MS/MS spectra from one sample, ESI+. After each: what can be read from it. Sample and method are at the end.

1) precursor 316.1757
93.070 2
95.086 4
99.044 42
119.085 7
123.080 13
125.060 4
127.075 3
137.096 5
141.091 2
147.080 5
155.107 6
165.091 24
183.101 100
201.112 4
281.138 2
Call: The ion is C15H26NO6+. (p = 1.00). RT = 5.2 min.
Annotated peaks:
m/z 99.044 C5H7O2+
m/z 119.085 C9H11+ (C6H15NO6 lost)
m/z 125.060 C7H9O2+ (C8H17NO4 lost)
m/z 137.096 C9H13O+ (C6H13NO5 lost)
m/z 147.080 C10H11O+ (C5H15NO5 lost)
m/z 155.107 C9H15O2+ (C6H11NO4 lost)
m/z 165.091 C10H13O2+ (C5H13NO4 lost)
m/z 183.101 C10H15O3+ (C5H11NO3 lost)

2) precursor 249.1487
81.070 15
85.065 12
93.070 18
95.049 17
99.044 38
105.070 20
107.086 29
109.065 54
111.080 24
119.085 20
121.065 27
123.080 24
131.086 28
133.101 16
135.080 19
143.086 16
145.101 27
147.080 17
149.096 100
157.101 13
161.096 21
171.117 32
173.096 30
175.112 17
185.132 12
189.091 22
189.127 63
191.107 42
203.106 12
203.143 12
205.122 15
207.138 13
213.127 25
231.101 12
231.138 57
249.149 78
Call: The ion is C15H21O3+. (p = 1.00). RT = 5.2 min.
Annotated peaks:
m/z 81.070 C6H9+ (C9H12O3 lost)
m/z 85.065 C5H9O+ (C10H12O2 lost)
m/z 93.070 C7H9+ (C8H12O3 lost)
m/z 95.049 C6H7O+ (C9H14O2 lost)
m/z 99.044 C5H7O2+ (C10H14O lost)
m/z 105.070 C8H9+ (C7H12O3 lost)
m/z 107.086 C8H11+ (C7H10O3 lost)
m/z 109.065 C7H9O+ (C8H12O2 lost)
m/z 111.080 C7H11O+ (C8H10O2 lost)
m/z 119.085 C9H11+ (C6H10O3 lost)
m/z 121.065 C8H9O+ (C7H12O2 lost)
m/z 131.086 C10H11+ (C5H10O3 lost)
m/z 143.086 C11H11+ (C4H10O3 lost)
m/z 145.101 C11H13+ (C4H8O3 lost)
m/z 147.080 C10H11O+ (C5H10O2 lost)
m/z 157.101 C12H13+ (C3H8O3 lost)
m/z 161.096 C11H13O+ (C4H8O2 lost)
m/z 171.117 C13H15+ (C2H6O3 lost)
m/z 173.096 C12H13O+ (C3H8O2 lost)
m/z 175.112 C12H15O+ (C3H6O2 lost)
m/z 185.132 C14H17+ (CH2O2 + H2O lost)
m/z 189.091 C12H13O2+ (C3H8O lost)
m/z 189.127 C13H17O+ (C2H4O2 lost)
m/z 191.107 C12H15O2+ (C3H6O lost)
m/z 203.106 C13H15O2+ (C2H6O lost)
m/z 203.143 C14H19O+ (CH2O2 lost)
m/z 205.122 C13H17O2+ (C2H4O lost)
m/z 207.138 C13H19O2+ (C2H2O lost)
m/z 213.127 C15H17O+ (2 H2O lost)
m/z 231.138 C15H19O2+ (H2O lost)
m/z 249.149 C15H21O3+ (precursor)

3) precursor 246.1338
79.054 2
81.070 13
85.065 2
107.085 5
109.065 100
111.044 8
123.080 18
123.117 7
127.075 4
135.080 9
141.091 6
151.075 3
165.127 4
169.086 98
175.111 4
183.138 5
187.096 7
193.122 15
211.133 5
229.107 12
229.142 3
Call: Likely formula C11H16O5 ([M+NH4]+, ion C11H20NO5+). (p = 0.99). RT = 5.3 min.
Annotated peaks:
m/z 81.070 C6H9+ (C5H11NO5 lost)
m/z 107.085 C8H11+ (C3H9NO5 lost)
m/z 109.065 C7H9O+ (C4H11NO4 lost)
m/z 111.044 C6H7O2+ (C5H13NO3 lost)
m/z 123.117 C9H15+ (C2H5NO5 lost)
m/z 127.075 C7H11O2+ (C4H9NO3 lost)
m/z 141.091 C8H13O2+ (C3H7NO3 lost)
m/z 169.086 C9H13O3+ (C2H7NO2 lost)
m/z 187.096 C9H15O4+ (C2H5NO lost)
m/z 229.107 C11H17O5+ (NH3 lost)

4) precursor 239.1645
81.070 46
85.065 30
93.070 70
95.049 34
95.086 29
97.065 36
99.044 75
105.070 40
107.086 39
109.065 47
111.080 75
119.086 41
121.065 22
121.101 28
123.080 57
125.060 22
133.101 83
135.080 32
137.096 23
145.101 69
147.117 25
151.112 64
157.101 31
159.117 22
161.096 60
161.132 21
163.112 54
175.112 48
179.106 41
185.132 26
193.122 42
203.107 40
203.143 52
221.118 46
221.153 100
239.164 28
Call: The ion is C14H23O3+. (p = 1.00). RT = 5.0 min.
Annotated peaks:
m/z 81.070 C6H9+ (C8H14O3 lost)
m/z 85.065 C5H9O+ (C9H14O2 lost)
m/z 93.070 C7H9+ (C7H14O3 lost)
m/z 95.049 C6H7O+ (C8H16O2 lost)
m/z 95.086 C7H11+ (C7H12O3 lost)
m/z 97.065 C6H9O+ (C8H14O2 lost)
m/z 99.044 C5H7O2+ (C9H16O lost)
m/z 105.070 C8H9+ (C6H14O3 lost)
m/z 107.086 C8H11+ (C6H12O3 lost)
m/z 109.065 C7H9O+ (C7H14O2 lost)
m/z 111.080 C7H11O+ (C7H12O2 lost)
m/z 119.086 C9H11+ (C5H12O3 lost)
m/z 121.065 C8H9O+ (C6H14O2 lost)
m/z 125.060 C7H9O2+ (C7H14O lost)
m/z 137.096 C9H13O+ (C5H10O2 lost)
m/z 145.101 C11H13+ (C3H10O3 lost)
m/z 147.117 C11H15+ (C3H8O3 lost)
m/z 151.112 C10H15O+ (C4H8O2 lost)
m/z 157.101 C12H13+ (C2H10O3 lost)
m/z 159.117 C12H15+ (C2H8O3 lost)
m/z 161.096 C11H13O+ (C3H10O2 lost)
m/z 161.132 C12H17+ (C2H6O3 lost)
m/z 163.112 C11H15O+ (C3H8O2 lost)
m/z 175.112 C12H15O+ (C2H8O2 lost)
m/z 179.106 C11H15O2+ (C3H8O lost)
m/z 185.132 C14H17+ (3 H2O lost)
m/z 193.122 C12H17O2+ (C2H6O lost)
m/z 203.143 C14H19O+ (2 H2O lost)
m/z 221.153 C14H21O2+ (H2O lost)
m/z 239.164 C14H23O3+ (precursor)

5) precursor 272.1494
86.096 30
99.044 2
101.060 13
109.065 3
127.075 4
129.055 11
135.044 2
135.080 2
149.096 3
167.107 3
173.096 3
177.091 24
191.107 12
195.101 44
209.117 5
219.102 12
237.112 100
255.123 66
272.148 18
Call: The ion is C13H22NO5+. (p = 1.00). RT = 5.1 min.
Annotated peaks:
m/z 101.060 C5H9O2+ (C8H13NO3 lost)
m/z 127.075 C7H11O2+ (C6H11NO3 lost)
m/z 129.055 C6H9O3+ (C7H13NO2 lost)
m/z 177.091 C11H13O2+ (C2H9NO3 lost)
m/z 191.107 C12H15O2+ (CH7NO3 lost)
m/z 195.101 C11H15O3+ (C2H7NO2 lost)
m/z 209.117 C12H17O3+ (CH5NO2 lost)
m/z 219.102 C13H15O3+ (2 H2O + NH3 lost)
m/z 237.112 C13H17O4+ (H2O + NH3 lost)
m/z 255.123 C13H19O5+ (NH3 lost)
m/z 272.148 C13H22NO5+ (precursor)

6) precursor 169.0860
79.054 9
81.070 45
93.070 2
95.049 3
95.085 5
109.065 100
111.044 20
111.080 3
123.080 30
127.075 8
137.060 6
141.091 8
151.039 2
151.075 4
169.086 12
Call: Level 3: related to the [M+H-H2O]+ ion of Vanylglycol, COc1cc(C(O)CO)ccc1O, with +H2 (+2.0157 Da). That gives C9H13O3+. Probably two more hydrogens (a reduced form); the site is not known. The scaffold is a hypothesis. RT = 5.1 min.
Annotated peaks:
m/z 79.054 C6H7+ (C3H6O3 lost)
m/z 81.070 C6H9+ (C3H4O3 lost)
m/z 93.070 C7H9+ (C2H4O3 lost)
m/z 95.049 C6H7O+ (C3H6O2 lost)
m/z 109.065 C7H9O+ (C2H4O2 lost)
m/z 111.044 C6H7O2+ (C3H6O lost)
m/z 127.075 C7H11O2+ (C2H2O lost)
m/z 137.060 C8H9O2+ (CH4O lost)
m/z 151.075 C9H11O2+ (H2O lost)
m/z 169.086 C9H13O3+ (precursor)

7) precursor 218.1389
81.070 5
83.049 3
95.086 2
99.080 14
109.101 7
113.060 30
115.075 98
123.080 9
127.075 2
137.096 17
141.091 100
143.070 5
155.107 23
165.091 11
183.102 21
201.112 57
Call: The ion is C10H20NO4+. (p = 1.00). RT = 4.9 min.
Annotated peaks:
m/z 81.070 C6H9+ (C4H11NO4 lost)
m/z 99.080 C6H11O+ (C4H9NO3 lost)
m/z 109.101 C8H13+ (C2H7NO4 lost)
m/z 113.060 C6H9O2+ (C4H11NO2 lost)
m/z 115.075 C6H11O2+ (C4H9NO2 lost)
m/z 137.096 C9H13O+ (CH7NO3 lost)
m/z 141.091 C8H13O2+ (C2H7NO2 lost)
m/z 143.070 C7H11O3+ (C3H9NO lost)
m/z 155.107 C9H15O2+ (CH5NO2 lost)
m/z 165.091 C10H13O2+ (2 H2O + NH3 lost)
m/z 183.102 C10H15O3+ (H2O + NH3 lost)
m/z 201.112 C10H17O4+ (NH3 lost)

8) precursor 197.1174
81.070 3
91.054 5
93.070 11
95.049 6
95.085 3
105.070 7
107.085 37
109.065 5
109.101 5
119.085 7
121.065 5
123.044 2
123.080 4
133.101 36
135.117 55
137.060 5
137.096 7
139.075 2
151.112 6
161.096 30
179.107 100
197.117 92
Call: Neutral formula C11H16O3 ([M+H]+); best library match Loliolide, SMILES C1(=O)C=C2C(C)(C)CC(O)CC2(C)O1. RT = 5.0 min.
Annotated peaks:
m/z 81.070 C6H9+ (C5H8O3 lost)
m/z 91.054 C7H7+ (C4H10O3 lost)
m/z 93.070 C7H9+ (C4H8O3 lost)
m/z 95.049 C6H7O+ (C5H10O2 lost)
m/z 95.085 C7H11+ (C4H6O3 lost)
m/z 105.070 C8H9+ (C3H8O3 lost)
m/z 107.085 C8H11+ (C3H6O3 lost)
m/z 109.065 C7H9O+ (C4H8O2 lost)
m/z 109.101 C8H13+ (C3H4O3 lost)
m/z 119.085 C9H11+ (C2H6O3 lost)
m/z 121.065 C8H9O+ (C3H8O2 lost)
m/z 123.044 C7H7O2+ (C4H10O lost)
m/z 135.117 C10H15+ (CH2O3 lost)
m/z 137.060 C8H9O2+ (C3H8O lost)
m/z 137.096 C9H13O+ (C2H4O2 lost)
m/z 151.112 C10H15O+ (CH2O2 lost)
m/z 161.096 C11H13O+ (2 H2O lost)
m/z 179.107 C11H15O2+ (H2O lost)
m/z 197.117 C11H17O3+ (precursor)

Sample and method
Source given for the study: environmental samples
Acquired on: Q Exactive
Preparation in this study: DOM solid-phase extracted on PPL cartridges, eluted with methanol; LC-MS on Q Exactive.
Sample metadata: material: seawater dissolved organic matter (PPL extract); setting: water depth 10 m; extract: PPL solid-phase extraction, methanol
Title: DOM - Patagonia Fjord
